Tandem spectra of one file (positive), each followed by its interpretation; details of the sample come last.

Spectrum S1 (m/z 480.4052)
325.9253 5
179.1069 21 C11H15O2+
161.0962 53 C11H13O+
146.0723 6
143.0855 8 C11H11+
135.1167 6 C10H15+
133.1010 42 C10H13+
111.0441 100 C6H7O2+
107.0854 15 C8H11+
105.0698 10 C8H9+
97.0283 12 C5H5O2+
93.0699 10 C7H9+
91.0541 6 C7H7+
81.0699 7 C6H9+
Ion formula C29H54NO4+; adduct and structure open. It comes off at 523 s.

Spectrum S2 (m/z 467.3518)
467.3477 42 C31H47O3+ precursor
407.3326 26
269.2261 47
201.1639 64 C15H21+
189.1638 23 C14H21+
187.1482 70 C14H19+
175.1480 69 C13H19+
159.1169 20 C12H15+
145.1006 23 C11H13+
133.1010 26 C10H13+
121.1010 25 C9H13+
119.0855 21 C9H11+
109.1013 34 C8H13+
95.0855 100 C7H11+
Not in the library, but it fragments like methyl betulonate (C=C(C)C1CCC2(C(=O)OC)CCC3(C)C(CCC4C5(C)CCC(=O)C(C)(C)C5CCC43C)C12) offset by -2.0157 = -H2. Likely C31H46O3, observed as [M+H]+. Reads as two fewer hydrogens (one more ring or double bond). The scaffold is a hypothesis. It comes off at 472 s.

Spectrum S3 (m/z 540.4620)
211.1330 44 C12H19O3+
193.1222 62 C12H17O2+
175.1117 57 C12H15O+
157.1011 22 C12H13+
151.1119 17 C10H15O+
147.1171 30 C11H15+
133.1012 81 C10H13+
129.0542 16 C6H9O3+
113.0596 50 C6H9O2+
105.0701 26 C8H9+
101.0596 55 C5H9O2+
99.0441 100 C5H7O2+
85.0648 59 C5H9O+
81.0700 15 C6H9+
Best ion formula, uncertain: C32H62NO5+. It comes off at 535 s.

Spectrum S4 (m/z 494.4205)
193.1219 27 C12H17O2+
175.1119 38 C12H15O+
157.1012 27 C12H13+
147.1168 29 C11H15+
142.0777 12 C11H10+•
133.1010 100 C10H13+
119.0856 26 C9H11+
107.0857 6 C8H11+
105.0700 40 C8H9+
99.0440 84 C5H7O2+
93.0699 18 C7H9+
91.0541 11 C7H7+
83.0491 10 C5H7O+
79.0543 11 C6H7+
Best ion formula, uncertain: C30H56NO4+. It comes off at 530 s.

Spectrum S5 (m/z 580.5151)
432.2892 6
336.9514 5
283.1764 33
187.2342 5
177.1121 15
133.0860 47
128.0791 5
89.0598 100
85.1011 7 C6H13+
C32H70NO7+; most likely C32H66O7 as [M+NH4]+. No structure assigned. It comes off at 528 s.
Candidates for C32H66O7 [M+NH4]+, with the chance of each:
  CCCCCCCCCCCCCCCCCCCCOCCOCCOCCOCCOCCOCCO (in silico) (15%)
  CC(C)CCCC(C)CCCC(C)CCCC(C)CCOCCOCCOCCOCCOCCOCCO (in silico) (3%)
  not listed (82%)

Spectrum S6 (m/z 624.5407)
327.2029 22
177.1120 15
133.0858 51
89.0598 100
85.1012 10 C6H13+
C34H74NO8+; most likely C34H70O8 as [M+NH4]+. No structure assigned. It comes off at 526 s.
Candidates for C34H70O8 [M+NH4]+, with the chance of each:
  CCCCCCCCCCCCCCCCCCCCOCCOCCOCCOCCOCCOCCOCCO (in silico) (15%)
  CC(C)CCCC(C)CCCC(C)CCCC(C)CCOCCOCCOCCOCCOCCOCCOCCO (12%)
  not listed (73%)

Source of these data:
Study organism: Homo sapiens
Mass spectrometer: Q Exactive
Extract: ethanol
Material: surface swab
Setting: house
Dataset: Homechem LCMS data
Keywords: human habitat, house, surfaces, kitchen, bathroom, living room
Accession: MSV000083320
